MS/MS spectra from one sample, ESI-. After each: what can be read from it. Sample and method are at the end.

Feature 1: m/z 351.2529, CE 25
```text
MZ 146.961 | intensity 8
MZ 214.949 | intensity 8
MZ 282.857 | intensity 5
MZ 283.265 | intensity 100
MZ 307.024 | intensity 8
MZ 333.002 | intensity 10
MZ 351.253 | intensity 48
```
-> The ion is C19H36NaO4-. This ion alone may not settle the call. Retention 6.4 min.

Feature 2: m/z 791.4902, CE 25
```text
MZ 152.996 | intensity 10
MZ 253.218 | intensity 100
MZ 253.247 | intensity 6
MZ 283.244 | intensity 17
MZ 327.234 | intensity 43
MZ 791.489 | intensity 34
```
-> Fragments are those of a phosphatidylglycerol (or its isomer BMP). Mass fits PG 16:1_22:6, C44H73O10P, as [M-H]-. Double-bond positions are not determined. Retention 6.4 min.

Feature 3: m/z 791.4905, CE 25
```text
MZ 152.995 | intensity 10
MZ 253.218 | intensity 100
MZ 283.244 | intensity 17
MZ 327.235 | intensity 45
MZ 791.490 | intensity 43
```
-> [M-H]- of PG 16:1_22:6, C44H73O10P (rule-based lipid annotation). Retention 6.5 min.

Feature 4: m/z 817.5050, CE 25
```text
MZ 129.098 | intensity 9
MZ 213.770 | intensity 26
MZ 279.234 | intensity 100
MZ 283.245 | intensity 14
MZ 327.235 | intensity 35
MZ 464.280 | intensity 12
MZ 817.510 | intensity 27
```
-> C46H74O10P-; most likely C46H75O10P as [M-H]-. No structure assigned. Likely class: Glycerophospholipids. Retention 6.6 min.

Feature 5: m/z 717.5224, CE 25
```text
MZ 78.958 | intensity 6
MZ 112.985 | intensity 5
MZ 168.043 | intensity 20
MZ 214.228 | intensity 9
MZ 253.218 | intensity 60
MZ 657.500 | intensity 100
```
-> [M+HCOO]- of SM 32:2;O2, C37H73N2O6P (rule-based lipid annotation). Retention 6.6 min.

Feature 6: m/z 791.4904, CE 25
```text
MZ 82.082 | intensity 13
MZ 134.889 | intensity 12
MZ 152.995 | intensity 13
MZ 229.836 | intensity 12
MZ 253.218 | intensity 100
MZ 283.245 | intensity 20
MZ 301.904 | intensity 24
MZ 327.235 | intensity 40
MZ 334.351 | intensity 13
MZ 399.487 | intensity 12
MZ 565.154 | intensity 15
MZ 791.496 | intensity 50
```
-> Fragments are those of a phosphatidylglycerol (or its isomer BMP). Mass fits PG 16:1_22:6, C44H73O10P, as [M-H]-. Double-bond positions are not determined. Retention 6.7 min.

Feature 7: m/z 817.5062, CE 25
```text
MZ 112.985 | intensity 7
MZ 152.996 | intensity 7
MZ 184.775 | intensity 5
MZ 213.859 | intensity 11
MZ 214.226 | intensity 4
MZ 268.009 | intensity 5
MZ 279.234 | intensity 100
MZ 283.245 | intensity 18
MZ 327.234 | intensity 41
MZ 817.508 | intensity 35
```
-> Fragments are those of a phosphatidylglycerol (or its isomer BMP). Mass fits PG 18:2_22:6, C46H75O10P, as [M-H]-. Double-bond positions are not determined. Retention 6.7 min.

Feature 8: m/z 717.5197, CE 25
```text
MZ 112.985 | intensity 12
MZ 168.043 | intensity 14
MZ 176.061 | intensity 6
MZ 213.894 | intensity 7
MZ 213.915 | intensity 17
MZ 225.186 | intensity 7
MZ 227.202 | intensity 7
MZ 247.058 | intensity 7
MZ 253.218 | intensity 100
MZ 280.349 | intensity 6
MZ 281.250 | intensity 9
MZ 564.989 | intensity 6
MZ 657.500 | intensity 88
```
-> [M+HCOO]- of SM 32:2;O2, C37H73N2O6P. Retention 6.7 min.

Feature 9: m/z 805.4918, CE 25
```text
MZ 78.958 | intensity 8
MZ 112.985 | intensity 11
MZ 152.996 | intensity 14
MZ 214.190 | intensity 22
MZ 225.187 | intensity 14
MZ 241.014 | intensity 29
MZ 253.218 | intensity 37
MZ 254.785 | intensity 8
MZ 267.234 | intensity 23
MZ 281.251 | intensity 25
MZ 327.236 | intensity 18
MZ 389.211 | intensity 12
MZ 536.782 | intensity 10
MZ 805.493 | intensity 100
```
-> PI 32:2, C41H75O13P, [M-H]-; phosphatidylinositol by its class-specific fragments. Retention 6.9 min.

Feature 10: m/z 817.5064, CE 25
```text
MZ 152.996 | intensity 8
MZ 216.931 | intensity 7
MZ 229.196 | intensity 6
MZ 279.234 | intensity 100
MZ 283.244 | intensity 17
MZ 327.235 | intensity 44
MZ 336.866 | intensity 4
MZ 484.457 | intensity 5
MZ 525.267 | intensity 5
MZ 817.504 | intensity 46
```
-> [M-H]- of PG 18:2_22:6, C46H75O10P (rule-based lipid annotation). Retention 7.0 min.

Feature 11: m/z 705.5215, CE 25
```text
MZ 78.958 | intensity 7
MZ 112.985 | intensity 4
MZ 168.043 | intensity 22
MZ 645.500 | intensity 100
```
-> sphingomyelin; SM 31:1;O2; C36H73N2O6P; [M+HCOO]-. Retention 7.0 min.

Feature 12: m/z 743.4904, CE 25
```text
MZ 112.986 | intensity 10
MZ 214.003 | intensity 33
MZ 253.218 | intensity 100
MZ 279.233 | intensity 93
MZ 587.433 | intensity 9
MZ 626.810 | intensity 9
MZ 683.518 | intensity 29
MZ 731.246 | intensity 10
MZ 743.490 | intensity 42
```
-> Best ion formula, uncertain: C40H72O10P-. Retention 7.1 min.

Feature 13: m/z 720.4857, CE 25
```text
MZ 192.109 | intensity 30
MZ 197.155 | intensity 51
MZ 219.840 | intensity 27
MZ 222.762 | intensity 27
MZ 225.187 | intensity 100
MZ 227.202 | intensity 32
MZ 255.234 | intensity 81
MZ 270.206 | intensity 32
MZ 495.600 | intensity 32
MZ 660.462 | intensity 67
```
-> Level 3: PC 28:1 | C36H70NO8P | [M+HCOO]-. Retention 7.1 min.

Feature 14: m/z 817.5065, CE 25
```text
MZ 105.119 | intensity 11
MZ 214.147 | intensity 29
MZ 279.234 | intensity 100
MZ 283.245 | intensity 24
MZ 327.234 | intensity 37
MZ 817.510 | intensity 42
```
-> The ion is C46H74O10P-. Likely class: Glycerophospholipids. Retention 7.1 min.

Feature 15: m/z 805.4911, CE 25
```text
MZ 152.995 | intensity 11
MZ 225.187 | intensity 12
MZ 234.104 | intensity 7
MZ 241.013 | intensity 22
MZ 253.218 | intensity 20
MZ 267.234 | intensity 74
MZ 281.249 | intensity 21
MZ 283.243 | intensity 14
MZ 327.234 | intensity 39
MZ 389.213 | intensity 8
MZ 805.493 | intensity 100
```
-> [M-H]- of PI 32:2, C41H75O13P (rule-based lipid annotation). Sum composition; the individual chains are not resolved. Retention 7.1 min.

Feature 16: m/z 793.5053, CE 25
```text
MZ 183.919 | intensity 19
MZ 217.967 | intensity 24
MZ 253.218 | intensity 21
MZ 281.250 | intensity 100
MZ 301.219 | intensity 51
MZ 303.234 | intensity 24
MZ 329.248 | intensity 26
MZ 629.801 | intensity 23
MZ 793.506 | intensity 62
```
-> The ion is C44H74O10P-. Likely class: Glycerophospholipids. Retention 7.1 min.

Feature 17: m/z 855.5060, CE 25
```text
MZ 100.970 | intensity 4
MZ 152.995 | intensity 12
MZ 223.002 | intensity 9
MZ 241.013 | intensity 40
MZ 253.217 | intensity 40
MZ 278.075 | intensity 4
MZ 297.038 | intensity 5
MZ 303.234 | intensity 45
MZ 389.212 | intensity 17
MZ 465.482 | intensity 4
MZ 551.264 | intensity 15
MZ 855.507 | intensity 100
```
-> Level 3: PI 16:1_20:4 | C45H77O13P | [M-H]-. Double-bond positions are not determined. Retention 7.1 min.

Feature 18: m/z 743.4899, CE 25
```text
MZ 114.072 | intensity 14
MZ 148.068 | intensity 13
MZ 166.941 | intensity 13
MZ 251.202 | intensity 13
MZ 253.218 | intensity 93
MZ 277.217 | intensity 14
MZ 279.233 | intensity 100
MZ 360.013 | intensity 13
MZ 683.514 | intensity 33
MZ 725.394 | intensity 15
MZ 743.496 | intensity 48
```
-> Best ion formula, uncertain: C40H72O10P-. Retention 7.2 min.

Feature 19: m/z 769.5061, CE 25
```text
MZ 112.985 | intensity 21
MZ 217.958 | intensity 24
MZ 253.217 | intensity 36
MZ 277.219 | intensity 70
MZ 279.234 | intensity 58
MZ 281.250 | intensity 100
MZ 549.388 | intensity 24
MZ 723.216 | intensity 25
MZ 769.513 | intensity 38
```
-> C42H74O10P-; most likely C42H75O10P as [M-H]-. No structure assigned. Likely class: Glycerophospholipids. Retention 7.2 min.

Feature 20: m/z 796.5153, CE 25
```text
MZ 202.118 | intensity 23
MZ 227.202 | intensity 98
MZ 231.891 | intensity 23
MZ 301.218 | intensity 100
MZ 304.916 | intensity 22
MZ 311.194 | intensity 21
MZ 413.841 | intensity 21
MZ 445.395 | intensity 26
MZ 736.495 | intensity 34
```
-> Lipid: PC 14:0_20:5 (C42H74NO8P, [M+HCOO]-). Retention 7.2 min.

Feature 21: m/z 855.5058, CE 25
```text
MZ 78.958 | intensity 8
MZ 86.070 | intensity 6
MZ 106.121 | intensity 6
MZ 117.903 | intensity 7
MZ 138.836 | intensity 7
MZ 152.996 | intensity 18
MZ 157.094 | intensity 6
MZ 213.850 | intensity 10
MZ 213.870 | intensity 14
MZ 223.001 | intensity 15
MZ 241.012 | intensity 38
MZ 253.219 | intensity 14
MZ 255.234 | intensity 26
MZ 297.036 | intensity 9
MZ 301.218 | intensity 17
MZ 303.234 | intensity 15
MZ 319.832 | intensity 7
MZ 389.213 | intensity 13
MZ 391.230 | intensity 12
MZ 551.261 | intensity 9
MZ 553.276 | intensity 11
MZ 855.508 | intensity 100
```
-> Lipid: PI 36:5 (C45H77O13P, [M-H]-). Only the total of carbons and double bonds is known. Retention 7.3 min.

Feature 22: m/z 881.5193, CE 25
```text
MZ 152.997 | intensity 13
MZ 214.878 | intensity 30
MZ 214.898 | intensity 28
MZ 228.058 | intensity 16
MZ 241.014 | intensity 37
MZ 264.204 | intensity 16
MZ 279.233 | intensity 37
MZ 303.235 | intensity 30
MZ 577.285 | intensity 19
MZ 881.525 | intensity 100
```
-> phosphatidylinositol; PI 18:2_20:4; C47H79O13P; [M-H]-. Double-bond positions are not determined. Retention 7.3 min.

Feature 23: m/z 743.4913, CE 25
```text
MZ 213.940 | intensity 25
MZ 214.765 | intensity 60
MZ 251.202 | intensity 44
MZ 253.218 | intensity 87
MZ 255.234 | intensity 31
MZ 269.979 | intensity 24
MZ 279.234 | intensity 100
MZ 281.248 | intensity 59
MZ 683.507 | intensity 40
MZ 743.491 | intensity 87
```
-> C40H72O10P-; most likely C40H73O10P as [M-H]-. No structure assigned. Likely class: Glycerophospholipids. Retention 7.3 min.

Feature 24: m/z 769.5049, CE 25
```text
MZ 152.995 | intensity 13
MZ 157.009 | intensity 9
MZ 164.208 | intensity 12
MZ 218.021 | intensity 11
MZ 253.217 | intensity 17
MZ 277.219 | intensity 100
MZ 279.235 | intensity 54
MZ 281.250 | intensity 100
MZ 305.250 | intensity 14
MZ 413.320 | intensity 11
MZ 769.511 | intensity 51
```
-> Lipid: PG 36:4 (C42H75O10P, [M-H]-). Retention 7.3 min.

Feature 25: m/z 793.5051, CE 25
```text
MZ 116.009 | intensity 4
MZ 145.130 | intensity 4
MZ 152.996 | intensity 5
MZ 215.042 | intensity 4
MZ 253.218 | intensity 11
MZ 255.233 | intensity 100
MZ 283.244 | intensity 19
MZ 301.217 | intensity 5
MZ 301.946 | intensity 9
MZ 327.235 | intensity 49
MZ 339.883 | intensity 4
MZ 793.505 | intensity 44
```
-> Level 3: PG 16:0_22:6 | C44H75O10P | [M-H]-. Double-bond positions are not determined. Retention 7.3 min.

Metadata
Organism: Homo sapiens
MS platform: ABI Sciex 6600 TripleTOF
Material: Cultured cells
Strain: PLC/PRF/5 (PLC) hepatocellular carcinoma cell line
Genotype: wild type
This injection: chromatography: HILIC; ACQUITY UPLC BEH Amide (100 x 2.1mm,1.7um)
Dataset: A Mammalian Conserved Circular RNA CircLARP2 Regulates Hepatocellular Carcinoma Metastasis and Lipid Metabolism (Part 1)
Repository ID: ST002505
